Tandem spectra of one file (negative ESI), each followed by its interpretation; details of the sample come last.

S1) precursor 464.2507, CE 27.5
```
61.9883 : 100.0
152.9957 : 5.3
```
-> No annotation.

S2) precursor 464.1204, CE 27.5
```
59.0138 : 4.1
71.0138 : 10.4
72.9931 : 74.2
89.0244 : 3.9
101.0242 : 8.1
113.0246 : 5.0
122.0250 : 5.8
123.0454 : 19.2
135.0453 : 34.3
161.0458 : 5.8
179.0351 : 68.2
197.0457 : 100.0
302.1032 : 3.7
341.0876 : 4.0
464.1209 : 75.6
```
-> Best formula C21H23NO11 as [M-H]-; not identified further.
Peaks:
- 59.0138 C2H3O2-
- 71.0138 C3H3O2-
- 72.9931 C2HO3-
- 101.0242 C4H5O3-
- 113.0246 C5H5O3-
- 122.0250 C6H4NO2-
- 123.0454 C7H7O2-
- 135.0453 C8H7O2-
- 161.0458 C6H9O5-
- 179.0351 C9H7O4-
- 197.0457 C9H9O5-
- 341.0876 C15H17O9-
- 464.1209 precursor

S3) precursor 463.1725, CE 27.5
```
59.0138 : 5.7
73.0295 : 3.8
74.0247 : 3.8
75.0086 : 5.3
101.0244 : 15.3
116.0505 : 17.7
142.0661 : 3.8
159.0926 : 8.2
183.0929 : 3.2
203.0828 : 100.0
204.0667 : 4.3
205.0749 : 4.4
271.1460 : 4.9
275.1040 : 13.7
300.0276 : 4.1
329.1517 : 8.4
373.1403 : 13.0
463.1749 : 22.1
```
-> C22H27N2O9-; most likely C22H28N2O9 as [M-H]-. No structure assigned. Class: Carboxylic acids and derivatives. Confidence 0.95.
Peaks:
- 59.0138 C2H3O2-
- 75.0086 C2H3O3-
- 101.0244 C4H5O3-
- 116.0505 C8H6N-
- 159.0926 C10H11N2-
- 203.0828 C11H11N2O2-
- 204.0667 C11H10NO3-
- 271.1460 C16H19N2O2-
- 275.1040 C14H15N2O4-
- 329.1517 C18H21N2O4-
- 373.1403 C19H21N2O6- (C3H6O3 lost)
- 463.1749 precursor

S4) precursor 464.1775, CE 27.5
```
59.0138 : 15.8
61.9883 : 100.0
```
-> The ion is best explained as C19H30NO12-.
Peaks:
- 59.0138 C2H3O2-

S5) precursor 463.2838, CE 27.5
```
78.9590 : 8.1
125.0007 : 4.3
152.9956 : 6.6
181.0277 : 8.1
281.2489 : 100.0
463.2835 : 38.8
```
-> C23H44O7P-; most likely C23H45O7P as [M-H]-. No structure assigned. Class: Glycerophospholipids. Confidence 0.99.
Ranked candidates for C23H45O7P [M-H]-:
- CCCCCCCCC=CCCCCCCCC(=O)OCC(O)COP(=O)(O)OCC 0.49
- CCCCCCCCC=CCCCCCCCC(=O)OC(CO)COP(=O)(O)OCC (in silico) 0.05
- none of these 0.46
Peaks:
- 78.9590 O3P-
- 125.0007 C2H6O4P-
- 152.9956 C3H6O5P-
- 181.0277 C5H10O5P-
- 281.2489 C18H33O2-
- 463.2835 precursor

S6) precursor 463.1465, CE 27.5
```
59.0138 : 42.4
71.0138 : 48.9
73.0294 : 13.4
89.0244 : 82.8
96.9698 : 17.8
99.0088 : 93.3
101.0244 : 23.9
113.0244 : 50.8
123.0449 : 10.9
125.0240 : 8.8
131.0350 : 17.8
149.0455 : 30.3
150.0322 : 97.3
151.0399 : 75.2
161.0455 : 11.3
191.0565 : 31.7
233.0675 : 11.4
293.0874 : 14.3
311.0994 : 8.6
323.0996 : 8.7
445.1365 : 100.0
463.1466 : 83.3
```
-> C19H27O13-; most likely C19H28O13 as [M-H]-. No structure assigned. Confidence 1.00.
Ranked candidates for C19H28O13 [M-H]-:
- OCC1(O)COC(OCC2OC(OCC(O)c3ccc(O)c(O)c3)C(O)C(O)C2O)C1O (in silico) 0.13
- none of these 0.87
Peaks:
- 59.0138 C2H3O2-
- 71.0138 C3H3O2-
- 73.0294 C3H5O2-
- 89.0244 C3H5O3-
- 99.0088 C4H3O3-
- 101.0244 C4H5O3-
- 113.0244 C5H5O3-
- 123.0449 C7H7O2-
- 125.0240 C6H5O3-
- 131.0350 C5H7O4-
- 149.0455 C5H9O5-
- 150.0322 C8H6O3-•
- 151.0399 C8H7O3-
- 161.0455 C6H9O5-
- 191.0565 C7H11O6-
- 233.0675 C9H13O7-
- 293.0874 C11H17O9-
- 311.0994 C11H19O10-
- 323.0996 C12H19O10-
- 445.1365 C19H25O12- (H2O lost)
- 463.1466 precursor

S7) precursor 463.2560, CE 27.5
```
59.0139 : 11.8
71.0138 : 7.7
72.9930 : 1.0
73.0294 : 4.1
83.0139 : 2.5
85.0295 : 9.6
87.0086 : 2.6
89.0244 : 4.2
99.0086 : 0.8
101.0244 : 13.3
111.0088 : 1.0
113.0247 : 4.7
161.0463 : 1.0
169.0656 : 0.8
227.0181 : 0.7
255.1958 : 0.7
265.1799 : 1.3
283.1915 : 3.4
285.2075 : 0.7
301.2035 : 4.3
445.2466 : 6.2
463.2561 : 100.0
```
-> Composition C22H39O10-; not identified further. Confidence 0.93.
Peaks:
- 59.0139 C2H3O2-
- 71.0138 C3H3O2-
- 72.9930 C2HO3-
- 73.0294 C3H5O2-
- 83.0139 C4H3O2-
- 85.0295 C4H5O2-
- 87.0086 C3H3O3-
- 89.0244 C3H5O3-
- 99.0086 C4H3O3-
- 101.0244 C4H5O3-
- 111.0088 C5H3O3-
- 113.0247 C5H5O3-
- 161.0463 C6H9O5-
- 169.0656 C12H9O-
- 255.1958 C15H27O3-
- 283.1915 C16H27O4-
- 285.2075 C16H29O4-
- 301.2035 C16H29O5-
- 463.2561 precursor

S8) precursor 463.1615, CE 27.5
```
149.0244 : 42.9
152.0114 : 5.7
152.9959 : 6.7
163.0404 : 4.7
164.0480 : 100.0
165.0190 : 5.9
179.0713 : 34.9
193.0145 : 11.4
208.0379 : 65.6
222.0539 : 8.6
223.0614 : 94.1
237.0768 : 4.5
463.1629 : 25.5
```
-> C23H27O10-; most likely C23H28O10 as [M-H]-. No structure assigned. Confidence 0.84.
Ranked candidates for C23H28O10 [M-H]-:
- COc1cc(C(O)C(CO)Oc2c(OC)cc(C=CC(=O)O)cc2OC)cc(OC)c1OC (in silico) 0.13
- none of these 0.87
Peaks:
- 149.0244 C8H5O3-
- 163.0404 C9H7O3-
- 164.0480 C9H8O3-•
- 165.0190 C8H5O4-
- 179.0713 C10H11O3-
- 193.0145 C9H5O5-
- 208.0379 C10H8O5-•
- 223.0614 C11H11O5-
- 237.0768 C12H13O5-
- 463.1629 precursor

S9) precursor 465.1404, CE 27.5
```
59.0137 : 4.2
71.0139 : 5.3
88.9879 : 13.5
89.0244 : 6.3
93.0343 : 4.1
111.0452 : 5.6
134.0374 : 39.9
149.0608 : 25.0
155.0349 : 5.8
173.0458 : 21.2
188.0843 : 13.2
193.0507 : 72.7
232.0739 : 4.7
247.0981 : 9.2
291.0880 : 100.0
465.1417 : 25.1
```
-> Composition C22H25O11-; not identified further. Class: Organooxygen compounds. Confidence 0.99.
Peaks:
- 59.0137 C2H3O2-
- 71.0139 C3H3O2-
- 88.9879 C2HO4-
- 89.0244 C3H5O3-
- 93.0343 C6H5O-
- 111.0452 C6H7O2-
- 134.0374 C8H6O2-•
- 149.0608 C9H9O2-
- 155.0349 C7H7O4-
- 173.0458 C7H9O5-
- 188.0843 C12H12O2-•
- 193.0507 C10H9O4-
- 247.0981 C14H15O4-
- 291.0880 C15H15O6-
- 465.1417 precursor

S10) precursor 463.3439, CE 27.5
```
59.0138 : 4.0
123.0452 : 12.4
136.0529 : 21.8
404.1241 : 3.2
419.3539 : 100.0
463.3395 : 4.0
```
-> Composition C28H47O5-; not identified further. Class: Prenol lipids. Confidence 0.98.
Peaks:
- 59.0138 C2H3O2-
- 123.0452 C7H7O2-
- 136.0529 C8H8O2-•
- 419.3539 C27H47O3- (CO2 lost)
- 463.3395 precursor

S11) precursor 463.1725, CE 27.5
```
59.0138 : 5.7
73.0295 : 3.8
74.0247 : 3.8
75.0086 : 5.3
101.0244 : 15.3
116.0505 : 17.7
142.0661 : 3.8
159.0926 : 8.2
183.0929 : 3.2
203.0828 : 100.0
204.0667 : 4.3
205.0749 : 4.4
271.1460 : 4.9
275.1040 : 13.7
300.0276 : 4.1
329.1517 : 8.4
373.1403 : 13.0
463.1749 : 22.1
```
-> C22H27N2O9-; most likely C22H28N2O9 as [M-H]-. No structure assigned. Class: Carboxylic acids and derivatives. Confidence 0.95.
Peaks:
- 59.0138 C2H3O2-
- 75.0086 C2H3O3-
- 101.0244 C4H5O3-
- 116.0505 C8H6N-
- 159.0926 C10H11N2-
- 203.0828 C11H11N2O2-
- 204.0667 C11H10NO3-
- 271.1460 C16H19N2O2-
- 275.1040 C14H15N2O4-
- 329.1517 C18H21N2O4-
- 373.1403 C19H21N2O6- (C3H6O3 lost)
- 463.1749 precursor

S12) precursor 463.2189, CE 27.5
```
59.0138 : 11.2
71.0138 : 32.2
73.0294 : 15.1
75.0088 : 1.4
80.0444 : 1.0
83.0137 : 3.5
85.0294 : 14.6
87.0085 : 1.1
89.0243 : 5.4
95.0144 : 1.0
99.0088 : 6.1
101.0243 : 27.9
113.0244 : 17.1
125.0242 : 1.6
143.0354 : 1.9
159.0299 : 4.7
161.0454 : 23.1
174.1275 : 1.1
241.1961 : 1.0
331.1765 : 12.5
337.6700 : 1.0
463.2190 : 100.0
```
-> C21H35O11-; most likely C21H36O11 as [M-H]-. No structure assigned. Class: Prenol lipids. Confidence 0.95.
Peaks:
- 59.0138 C2H3O2-
- 71.0138 C3H3O2-
- 73.0294 C3H5O2-
- 75.0088 C2H3O3-
- 83.0137 C4H3O2-
- 85.0294 C4H5O2-
- 89.0243 C3H5O3-
- 99.0088 C4H3O3-
- 101.0243 C4H5O3-
- 113.0244 C5H5O3-
- 125.0242 C6H5O3-
- 143.0354 C6H7O4-
- 159.0299 C6H7O5-
- 161.0454 C6H9O5-
- 331.1765 C16H27O7-
- 463.2190 precursor

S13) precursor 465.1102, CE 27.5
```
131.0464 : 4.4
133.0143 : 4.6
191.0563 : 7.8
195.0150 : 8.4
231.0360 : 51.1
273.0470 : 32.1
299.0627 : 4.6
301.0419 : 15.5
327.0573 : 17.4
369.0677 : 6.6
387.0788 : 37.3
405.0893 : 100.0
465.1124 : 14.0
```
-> No confident match or formula.

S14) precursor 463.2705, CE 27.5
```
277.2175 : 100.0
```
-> Composition C26H39O7-; not identified further. Confidence 0.95.
Ranked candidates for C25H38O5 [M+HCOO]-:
- Simvastatin, CCC(C)(C)C(=O)OC1CC(C)C=C2C=CC(C)C(CCC3CC(O)CC(=O)O3)C21 0.13
- none of these 0.87
Peaks:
- 277.2175 C18H29O2-

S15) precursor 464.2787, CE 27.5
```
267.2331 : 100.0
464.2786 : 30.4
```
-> Level 3: LPE 17:1 | C22H44NO7P | [M-H]-.
Peaks:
- 267.2331 C17H31O2-
- 464.2786 precursor

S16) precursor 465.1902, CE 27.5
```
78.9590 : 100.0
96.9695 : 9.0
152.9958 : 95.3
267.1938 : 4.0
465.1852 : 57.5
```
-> Not annotated.

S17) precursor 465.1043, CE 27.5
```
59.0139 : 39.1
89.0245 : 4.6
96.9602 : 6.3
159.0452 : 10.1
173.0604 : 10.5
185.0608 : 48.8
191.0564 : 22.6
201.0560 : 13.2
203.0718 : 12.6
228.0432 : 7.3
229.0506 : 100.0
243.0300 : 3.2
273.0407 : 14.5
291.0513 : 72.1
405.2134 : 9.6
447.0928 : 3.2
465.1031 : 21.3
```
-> C21H21O12-; most likely C21H22O12 as [M-H]-. No structure assigned. Confidence 0.97.
Peaks:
- 59.0139 C2H3O2-
- 89.0245 C3H5O3-
- 159.0452 C10H7O2-
- 173.0604 C11H9O2-
- 185.0608 C12H9O2-
- 191.0564 C7H11O6-
- 201.0560 C12H9O3-
- 203.0718 C12H11O3-
- 229.0506 C13H9O4-
- 273.0407 C14H9O6-
- 291.0513 C14H11O7-
- 465.1031 precursor

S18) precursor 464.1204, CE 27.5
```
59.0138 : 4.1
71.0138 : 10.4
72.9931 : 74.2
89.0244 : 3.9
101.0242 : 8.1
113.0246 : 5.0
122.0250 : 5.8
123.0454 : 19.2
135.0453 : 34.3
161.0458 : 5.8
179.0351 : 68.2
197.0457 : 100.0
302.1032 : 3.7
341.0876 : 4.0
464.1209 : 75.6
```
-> Formula C21H23NO11 ([M-H]-), rings plus double bonds: 11. No structure assigned.
Peaks:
- 59.0138 C2H3O2-
- 71.0138 C3H3O2-
- 72.9931 C2HO3-
- 101.0242 C4H5O3-
- 113.0246 C5H5O3-
- 122.0250 C6H4NO2-
- 123.0454 C7H7O2-
- 135.0453 C8H7O2-
- 161.0458 C6H9O5-
- 179.0351 C9H7O4-
- 197.0457 C9H9O5-
- 341.0876 C15H17O9-
- 464.1209 precursor

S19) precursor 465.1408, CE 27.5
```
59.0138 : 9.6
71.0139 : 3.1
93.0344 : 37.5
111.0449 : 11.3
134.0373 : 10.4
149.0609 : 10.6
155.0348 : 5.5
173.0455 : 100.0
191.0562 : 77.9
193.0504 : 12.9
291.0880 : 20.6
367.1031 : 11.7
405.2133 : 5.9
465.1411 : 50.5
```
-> Composition C22H25O11-; not identified further. Class: Organooxygen compounds. Confidence 0.96.
Peaks:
- 59.0138 C2H3O2-
- 93.0344 C6H5O-
- 111.0449 C6H7O2-
- 134.0373 C8H6O2-•
- 149.0609 C9H9O2-
- 155.0348 C7H7O4-
- 173.0455 C7H9O5-
- 191.0562 C7H11O6-
- 193.0504 C10H9O4-
- 291.0880 C15H15O6-
- 367.1031 C17H19O9- (C5H6O2 lost)
- 465.1411 precursor

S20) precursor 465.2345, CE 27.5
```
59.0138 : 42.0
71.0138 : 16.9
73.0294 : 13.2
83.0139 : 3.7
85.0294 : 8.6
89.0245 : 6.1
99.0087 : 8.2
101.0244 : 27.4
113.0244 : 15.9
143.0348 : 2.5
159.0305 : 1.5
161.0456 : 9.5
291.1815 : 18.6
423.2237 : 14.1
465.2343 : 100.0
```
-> Composition C21H37O11-; not identified further. Class: Fatty Acyls. Confidence 1.00.
Peaks:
- 59.0138 C2H3O2-
- 71.0138 C3H3O2-
- 73.0294 C3H5O2-
- 83.0139 C4H3O2-
- 85.0294 C4H5O2-
- 89.0245 C3H5O3-
- 99.0087 C4H3O3-
- 101.0244 C4H5O3-
- 113.0244 C5H5O3-
- 143.0348 C6H7O4-
- 161.0456 C6H9O5-
- 291.1815 C14H27O6-
- 423.2237 C19H35O10- (C2H2O lost)
- 465.2343 precursor

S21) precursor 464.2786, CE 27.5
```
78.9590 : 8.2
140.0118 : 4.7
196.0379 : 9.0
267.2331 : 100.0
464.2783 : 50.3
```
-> LPE 17:1, C22H44NO7P, [M-H]-; lysophosphatidylethanolamine by its class-specific fragments.
Peaks:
- 78.9590 O3P-
- 140.0118 C2H7NO4P-
- 196.0379 C5H11NO5P-
- 267.2331 C17H31O2-
- 464.2783 precursor

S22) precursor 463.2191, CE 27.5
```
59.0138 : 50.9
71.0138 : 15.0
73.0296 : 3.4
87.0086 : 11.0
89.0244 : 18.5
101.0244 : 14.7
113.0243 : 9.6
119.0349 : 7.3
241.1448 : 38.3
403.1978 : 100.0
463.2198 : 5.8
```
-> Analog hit: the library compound | CC(O)C=CC1C(C)C(OC2OC(CO)C(O)C(O)C2O)C(O)CC1(C)C | [M+CH3COO]- | delta +13.9793 | +O -H2. So [M+CH3COO]- of C19H32O9. The link is tentative.
Peaks:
- 59.0138 C2H3O2-
- 71.0138 C3H3O2-
- 73.0296 C3H5O2-
- 87.0086 C3H3O3-
- 89.0244 C3H5O3-
- 101.0244 C4H5O3-
- 113.0243 C5H5O3-
- 241.1448 C13H21O4-
- 403.1978 C19H31O9- (C2H4O2 lost)
- 463.2198 precursor

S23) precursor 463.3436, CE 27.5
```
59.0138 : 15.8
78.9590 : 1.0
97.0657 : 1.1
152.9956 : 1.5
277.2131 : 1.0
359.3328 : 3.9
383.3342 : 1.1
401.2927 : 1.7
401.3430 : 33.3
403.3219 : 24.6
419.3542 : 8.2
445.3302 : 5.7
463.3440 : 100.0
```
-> Composition C28H47O5-; not identified further. Confidence 0.99.
Peaks:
- 59.0138 C2H3O2-
- 359.3328 C25H43O-
- 401.3430 C27H45O2- (CH2O3 lost)
- 403.3219 C26H43O3- (C2H4O2 lost)
- 419.3542 C27H47O3- (CO2 lost)
- 463.3440 precursor

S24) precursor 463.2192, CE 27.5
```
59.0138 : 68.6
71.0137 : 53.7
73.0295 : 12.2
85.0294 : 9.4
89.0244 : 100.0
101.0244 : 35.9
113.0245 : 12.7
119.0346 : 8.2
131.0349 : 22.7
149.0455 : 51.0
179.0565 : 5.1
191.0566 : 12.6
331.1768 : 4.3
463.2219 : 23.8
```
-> C21H35O11-; most likely C21H36O11 as [M-H]-. No structure assigned. Class: Prenol lipids. Confidence 0.95.
Peaks:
- 59.0138 C2H3O2-
- 71.0137 C3H3O2-
- 73.0295 C3H5O2-
- 85.0294 C4H5O2-
- 89.0244 C3H5O3-
- 101.0244 C4H5O3-
- 113.0245 C5H5O3-
- 119.0346 C4H7O4-
- 131.0349 C5H7O4-
- 149.0455 C5H9O5-
- 179.0565 C6H11O6-
- 191.0566 C7H11O6-
- 331.1768 C16H27O7-
- 463.2219 precursor

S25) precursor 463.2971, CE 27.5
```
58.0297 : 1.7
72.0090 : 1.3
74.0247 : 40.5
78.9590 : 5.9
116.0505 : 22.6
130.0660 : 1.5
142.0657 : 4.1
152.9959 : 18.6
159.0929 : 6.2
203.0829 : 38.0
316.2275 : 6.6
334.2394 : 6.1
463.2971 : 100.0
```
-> C29H39N2O3-; most likely C29H40N2O3 as [M-H]-. No structure assigned. Class: Carboxylic acids and derivatives. Confidence 0.99.
Peaks:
- 58.0297 C2H4NO-
- 74.0247 C2H4NO2-
- 116.0505 C8H6N-
- 142.0657 C10H8N-
- 159.0929 C10H11N2-
- 203.0829 C11H11N2O2-
- 316.2275 C20H30NO2-
- 334.2394 C20H32NO3-
- 463.2971 precursor

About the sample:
Organism listed for the study: Coptis chinensis
Mass spectrometer: Q Exactive
Dataset: Reference metabolome of Coptis chinensis, several tissues, redundant spectra removed
